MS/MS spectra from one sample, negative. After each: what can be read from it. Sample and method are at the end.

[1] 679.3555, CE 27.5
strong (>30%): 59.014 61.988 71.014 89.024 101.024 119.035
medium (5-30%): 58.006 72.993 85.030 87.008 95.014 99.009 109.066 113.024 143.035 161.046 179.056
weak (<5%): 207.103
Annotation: Composition C32H55O15-; not identified further.
Assigned peaks: 59.014: C2H3O2-; 71.014: C3H3O2-; 72.993: C2HO3-; 85.030: C4H5O2-; 87.008: C3H3O3-; 89.024: C3H5O3-; 95.014: C5H3O2-; 99.009: C4H3O3-; 101.024: C4H5O3-; 109.066: C7H9O-; 113.024: C5H5O3-; 119.035: C4H7O4-; 143.035: C6H7O4-; 161.046: C6H9O5-; 179.056: C6H11O6-; 207.103: C12H15O3-

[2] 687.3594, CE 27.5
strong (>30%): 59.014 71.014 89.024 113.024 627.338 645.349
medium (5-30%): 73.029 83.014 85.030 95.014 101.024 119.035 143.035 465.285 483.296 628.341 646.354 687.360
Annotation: Composition C34H55O14-; not identified further.
Assigned peaks: 59.014: C2H3O2-; 71.014: C3H3O2-; 73.029: C3H5O2-; 83.014: C4H3O2-; 85.030: C4H5O2-; 89.024: C3H5O3-; 95.014: C5H3O2-; 101.024: C4H5O3-; 113.024: C5H5O3-; 119.035: C4H7O4-; 143.035: C6H7O4-; 483.296: C26H43O8-; 627.338: C32H51O12- (C2H4O2 lost); 687.360: C34H55O14- (precursor)

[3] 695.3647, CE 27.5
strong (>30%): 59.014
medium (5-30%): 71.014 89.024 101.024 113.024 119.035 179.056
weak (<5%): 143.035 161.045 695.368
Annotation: Ion C36H55O13-, likely [M-H]- of C36H56O13; structure open.
Assigned peaks: 59.014: C2H3O2-; 71.014: C3H3O2-; 89.024: C3H5O3-; 101.024: C4H5O3-; 113.024: C5H5O3-; 119.035: C4H7O4-; 179.056: C6H11O6-; 695.368: C36H55O13- (precursor)

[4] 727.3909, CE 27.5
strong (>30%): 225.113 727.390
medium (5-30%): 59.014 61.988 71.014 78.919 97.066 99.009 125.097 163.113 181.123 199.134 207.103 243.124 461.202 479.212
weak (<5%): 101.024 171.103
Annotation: Composition C37H59O14-; not identified further.
Assigned peaks: 59.014: C2H3O2-; 71.014: C3H3O2-; 97.066: C6H9O-; 99.009: C4H3O3-; 101.024: C4H5O3-; 125.097: C8H13O-; 163.113: C11H15O-; 171.103: C9H15O3-; 181.123: C11H17O2-; 199.134: C11H19O3-; 207.103: C12H15O3-; 225.113: C12H17O4-; 243.124: C12H19O5-; 727.390: C37H59O14- (precursor)

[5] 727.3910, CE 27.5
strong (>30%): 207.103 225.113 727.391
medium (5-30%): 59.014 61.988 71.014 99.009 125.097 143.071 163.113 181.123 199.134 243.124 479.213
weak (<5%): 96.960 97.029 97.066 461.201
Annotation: Composition C37H59O14-; not identified further.
Assigned peaks: 59.014: C2H3O2-; 71.014: C3H3O2-; 97.029: C5H5O2-; 97.066: C6H9O-; 99.009: C4H3O3-; 125.097: C8H13O-; 143.071: C7H11O3-; 163.113: C11H15O-; 181.123: C11H17O2-; 199.134: C11H19O3-; 207.103: C12H15O3-; 225.113: C12H17O4-; 243.124: C12H19O5-; 479.213: C21H35O12-; 727.391: C37H59O14- (precursor)

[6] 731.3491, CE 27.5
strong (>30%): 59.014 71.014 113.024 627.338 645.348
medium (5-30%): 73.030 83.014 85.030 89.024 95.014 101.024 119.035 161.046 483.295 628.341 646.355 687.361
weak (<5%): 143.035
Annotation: Ion C35H55O16-, likely [M-H]- of C35H56O16; structure open.
Assigned peaks: 59.014: C2H3O2-; 71.014: C3H3O2-; 73.030: C3H5O2-; 83.014: C4H3O2-; 85.030: C4H5O2-; 89.024: C3H5O3-; 95.014: C5H3O2-; 101.024: C4H5O3-; 113.024: C5H5O3-; 119.035: C4H7O4-; 143.035: C6H7O4-; 161.046: C6H9O5-; 687.361: C34H55O14- (CO2 lost)

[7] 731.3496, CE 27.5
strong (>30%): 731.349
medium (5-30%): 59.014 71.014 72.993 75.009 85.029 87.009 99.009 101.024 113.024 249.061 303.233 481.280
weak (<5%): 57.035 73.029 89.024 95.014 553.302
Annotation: Composition C35H55O16-; not identified further.
Assigned peaks: 57.035: C3H5O-; 59.014: C2H3O2-; 71.014: C3H3O2-; 72.993: C2HO3-; 73.029: C3H5O2-; 75.009: C2H3O3-; 85.029: C4H5O2-; 87.009: C3H3O3-; 89.024: C3H5O3-; 95.014: C5H3O2-; 99.009: C4H3O3-; 101.024: C4H5O3-; 113.024: C5H5O3-; 249.061: C9H13O8-; 303.233: C20H31O2-; 553.302: C29H45O10-; 731.349: C35H55O16- (precursor)

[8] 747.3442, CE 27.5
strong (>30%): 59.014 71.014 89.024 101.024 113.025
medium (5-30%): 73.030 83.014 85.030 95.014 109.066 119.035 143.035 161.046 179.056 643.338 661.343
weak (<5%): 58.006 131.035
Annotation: Composition C35H55O17-; not identified further.
Assigned peaks: 59.014: C2H3O2-; 71.014: C3H3O2-; 73.030: C3H5O2-; 83.014: C4H3O2-; 85.030: C4H5O2-; 89.024: C3H5O3-; 95.014: C5H3O2-; 101.024: C4H5O3-; 109.066: C7H9O-; 113.025: C5H5O3-; 119.035: C4H7O4-; 143.035: C6H7O4-; 161.046: C6H9O5-; 179.056: C6H11O6-; 643.338: C32H51O13-

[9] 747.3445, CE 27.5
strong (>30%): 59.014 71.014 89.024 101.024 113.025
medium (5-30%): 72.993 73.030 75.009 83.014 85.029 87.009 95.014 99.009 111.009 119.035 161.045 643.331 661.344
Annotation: Ion C35H55O17-, likely [M-H]- of C35H56O17; structure open.
Assigned peaks: 59.014: C2H3O2-; 71.014: C3H3O2-; 72.993: C2HO3-; 73.030: C3H5O2-; 75.009: C2H3O3-; 83.014: C4H3O2-; 85.029: C4H5O2-; 87.009: C3H3O3-; 89.024: C3H5O3-; 95.014: C5H3O2-; 99.009: C4H3O3-; 101.024: C4H5O3-; 111.009: C5H3O3-; 113.025: C5H5O3-; 119.035: C4H7O4-; 161.045: C6H9O5-

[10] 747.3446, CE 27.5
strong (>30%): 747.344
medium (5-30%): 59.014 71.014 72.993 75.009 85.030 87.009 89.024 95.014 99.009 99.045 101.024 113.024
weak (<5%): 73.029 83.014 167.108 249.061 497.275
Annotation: Ion C35H55O17-, likely [M-H]- of C35H56O17; structure open.
Assigned peaks: 59.014: C2H3O2-; 71.014: C3H3O2-; 72.993: C2HO3-; 73.029: C3H5O2-; 75.009: C2H3O3-; 83.014: C4H3O2-; 85.030: C4H5O2-; 87.009: C3H3O3-; 89.024: C3H5O3-; 95.014: C5H3O2-; 99.009: C4H3O3-; 99.045: C5H7O2-; 101.024: C4H5O3-; 113.024: C5H5O3-; 167.108: C10H15O2-; 249.061: C9H13O8-; 747.344: C35H55O17- (precursor)

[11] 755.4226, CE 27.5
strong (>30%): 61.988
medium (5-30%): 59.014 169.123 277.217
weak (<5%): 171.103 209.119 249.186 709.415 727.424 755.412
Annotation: No annotation.

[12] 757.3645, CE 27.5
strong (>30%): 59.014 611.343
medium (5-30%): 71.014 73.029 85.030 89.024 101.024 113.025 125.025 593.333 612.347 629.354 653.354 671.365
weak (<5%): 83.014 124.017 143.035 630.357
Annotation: Ion C37H57O16-, likely [M-H]- of C37H58O16; structure open.
Assigned peaks: 59.014: C2H3O2-; 71.014: C3H3O2-; 73.029: C3H5O2-; 85.030: C4H5O2-; 89.024: C3H5O3-; 101.024: C4H5O3-; 113.025: C5H5O3-; 125.025: C6H5O3-; 143.035: C6H7O4-; 593.333: C32H49O10-; 629.354: C32H53O12-; 653.354: C34H53O12-; 671.365: C34H55O13- (C3H2O3 lost)

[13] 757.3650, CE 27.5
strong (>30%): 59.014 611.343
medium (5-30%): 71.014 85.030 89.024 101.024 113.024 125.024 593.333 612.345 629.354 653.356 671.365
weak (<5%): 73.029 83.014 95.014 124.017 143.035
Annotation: Ion C37H57O16-, likely [M-H]- of C37H58O16; structure open.
Assigned peaks: 59.014: C2H3O2-; 71.014: C3H3O2-; 73.029: C3H5O2-; 85.030: C4H5O2-; 89.024: C3H5O3-; 101.024: C4H5O3-; 113.024: C5H5O3-; 125.024: C6H5O3-; 143.035: C6H7O4-; 593.333: C32H49O10-; 629.354: C32H53O12-; 653.356: C34H53O12-; 671.365: C34H55O13- (C3H2O3 lost)

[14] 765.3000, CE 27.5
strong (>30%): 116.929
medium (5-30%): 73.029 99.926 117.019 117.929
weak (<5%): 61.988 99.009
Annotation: No confident match or formula.

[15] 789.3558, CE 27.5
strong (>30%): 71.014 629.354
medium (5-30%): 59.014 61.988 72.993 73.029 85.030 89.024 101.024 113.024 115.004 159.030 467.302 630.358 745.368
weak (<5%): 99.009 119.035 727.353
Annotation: Ion C37H57O18-, likely [M-H]- of C37H58O18; structure open.
Assigned peaks: 59.014: C2H3O2-; 71.014: C3H3O2-; 72.993: C2HO3-; 73.029: C3H5O2-; 85.030: C4H5O2-; 89.024: C3H5O3-; 101.024: C4H5O3-; 113.024: C5H5O3-; 115.004: C4H3O4-; 119.035: C4H7O4-; 159.030: C6H7O5-; 467.302: C26H43O7-; 629.354: C32H53O12-; 745.368: C36H57O16- (CO2 lost)

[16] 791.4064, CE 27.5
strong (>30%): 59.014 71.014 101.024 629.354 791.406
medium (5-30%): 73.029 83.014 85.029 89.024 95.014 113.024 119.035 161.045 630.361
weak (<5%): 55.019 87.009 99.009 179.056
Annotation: Ion C38H63O17-, likely [M-H]- of C38H64O17; structure open. Likely class: Prenol lipids.
Assigned peaks: 55.019: C3H3O-; 59.014: C2H3O2-; 71.014: C3H3O2-; 73.029: C3H5O2-; 83.014: C4H3O2-; 85.029: C4H5O2-; 87.009: C3H3O3-; 89.024: C3H5O3-; 95.014: C5H3O2-; 99.009: C4H3O3-; 101.024: C4H5O3-; 113.024: C5H5O3-; 119.035: C4H7O4-; 161.045: C6H9O5-; 179.056: C6H11O6-; 629.354: C32H53O12-; 791.406: C38H63O17- (precursor)
Candidates for C38H64O17 [M-H]-, with the chance of each: 0.14 CC1OC(OC2C(CO)OC(OC3CCC4(C)C5CCC(C)(C(CO)OC6OC(CO)C(O)C(O)C6O)CC5=CCC4C3(C)C)C(O)C2O)C(O)C(O)C1O; 0.86 none of these

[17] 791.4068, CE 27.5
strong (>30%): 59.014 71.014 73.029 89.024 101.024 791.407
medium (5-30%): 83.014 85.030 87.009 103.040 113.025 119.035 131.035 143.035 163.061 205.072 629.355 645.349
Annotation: Ion C38H63O17-, likely [M-H]- of C38H64O17; structure open. Likely class: Prenol lipids.
Assigned peaks: 59.014: C2H3O2-; 71.014: C3H3O2-; 73.029: C3H5O2-; 83.014: C4H3O2-; 85.030: C4H5O2-; 87.009: C3H3O3-; 89.024: C3H5O3-; 101.024: C4H5O3-; 103.040: C4H7O3-; 113.025: C5H5O3-; 119.035: C4H7O4-; 131.035: C5H7O4-; 143.035: C6H7O4-; 163.061: C6H11O5-; 205.072: C8H13O6-; 629.355: C32H53O12-; 791.407: C38H63O17- (precursor)
Candidates for C38H64O17 [M-H]-, with the chance of each: 0.13 CC1OC(OC2C(CO)OC(OC3CCC4(C)C5CCC(C)(C(CO)OC6OC(CO)C(O)C(O)C6O)CC5=CCC4C3(C)C)C(O)C2O)C(O)C(O)C1O; 0.87 none of these

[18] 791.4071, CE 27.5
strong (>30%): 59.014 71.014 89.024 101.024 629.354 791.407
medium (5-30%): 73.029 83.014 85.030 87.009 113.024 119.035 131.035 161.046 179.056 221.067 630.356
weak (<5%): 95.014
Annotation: Ion C38H63O17-, likely [M-H]- of C38H64O17; structure open. Likely class: Prenol lipids.
Assigned peaks: 59.014: C2H3O2-; 71.014: C3H3O2-; 73.029: C3H5O2-; 83.014: C4H3O2-; 85.030: C4H5O2-; 87.009: C3H3O3-; 89.024: C3H5O3-; 95.014: C5H3O2-; 101.024: C4H5O3-; 113.024: C5H5O3-; 119.035: C4H7O4-; 131.035: C5H7O4-; 161.046: C6H9O5-; 179.056: C6H11O6-; 221.067: C8H13O7-; 629.354: C32H53O12-; 791.407: C38H63O17- (precursor)
Candidates for C38H64O17 [M-H]-, with the chance of each: 0.14 CC1OC(OC2C(CO)OC(OC3CCC4(C)C5CCC(C)(C(CO)OC6OC(CO)C(O)C(O)C6O)CC5=CCC4C3(C)C)C(O)C2O)C(O)C(O)C1O; 0.86 none of these

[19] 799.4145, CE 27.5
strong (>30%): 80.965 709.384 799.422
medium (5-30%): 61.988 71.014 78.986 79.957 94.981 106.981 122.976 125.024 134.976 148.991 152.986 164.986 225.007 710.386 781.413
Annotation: Not annotated.

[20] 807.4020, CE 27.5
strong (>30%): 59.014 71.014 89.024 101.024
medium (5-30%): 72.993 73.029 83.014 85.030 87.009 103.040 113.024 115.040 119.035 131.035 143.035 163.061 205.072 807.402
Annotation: Ion C38H63O18-, likely [M-H]- of C38H64O18; structure open. Likely class: Prenol lipids.
Assigned peaks: 59.014: C2H3O2-; 71.014: C3H3O2-; 72.993: C2HO3-; 73.029: C3H5O2-; 83.014: C4H3O2-; 85.030: C4H5O2-; 87.009: C3H3O3-; 89.024: C3H5O3-; 101.024: C4H5O3-; 103.040: C4H7O3-; 113.024: C5H5O3-; 115.040: C5H7O3-; 119.035: C4H7O4-; 131.035: C5H7O4-; 143.035: C6H7O4-; 163.061: C6H11O5-; 205.072: C8H13O6-; 807.402: C38H63O18- (precursor)

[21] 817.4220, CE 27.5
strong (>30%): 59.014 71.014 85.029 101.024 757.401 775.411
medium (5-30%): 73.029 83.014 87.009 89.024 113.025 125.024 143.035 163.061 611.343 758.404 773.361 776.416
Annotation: Composition C40H65O17-; not identified further.
Assigned peaks: 59.014: C2H3O2-; 71.014: C3H3O2-; 73.029: C3H5O2-; 83.014: C4H3O2-; 85.029: C4H5O2-; 87.009: C3H3O3-; 89.024: C3H5O3-; 101.024: C4H5O3-; 113.025: C5H5O3-; 125.024: C6H5O3-; 143.035: C6H7O4-; 163.061: C6H11O5-; 773.361: C37H57O17- (C3H8 lost)

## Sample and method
Study organism: Lycium chinense
Acquired on: Q Exactive
Study: Reference metabolome of Lycium chinense, several tissues, redundant spectra removed
